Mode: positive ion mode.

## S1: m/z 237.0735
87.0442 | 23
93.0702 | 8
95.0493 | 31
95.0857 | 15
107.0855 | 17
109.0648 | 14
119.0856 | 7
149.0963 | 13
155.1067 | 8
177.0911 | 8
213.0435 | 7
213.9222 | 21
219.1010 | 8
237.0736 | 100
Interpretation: Peaks explained: 107.0855 C8H11+, 95.0493 C6H7O+, 87.0442 C4H7O2+. Likely formula C10H14O5 ([M+Na]+, ion C10H14NaO5+). Estimated probability 0.94. Retention 1.3 min.

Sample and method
Organism: Homo sapiens
Acquired on: Q Exactive
Extract: ethanol-water (9:1)
Method: C18 positive ESI, Q Exactive
Clinical group: healthy
Material: nasal cavity
Dataset: Amerindians UrbanizationGradient
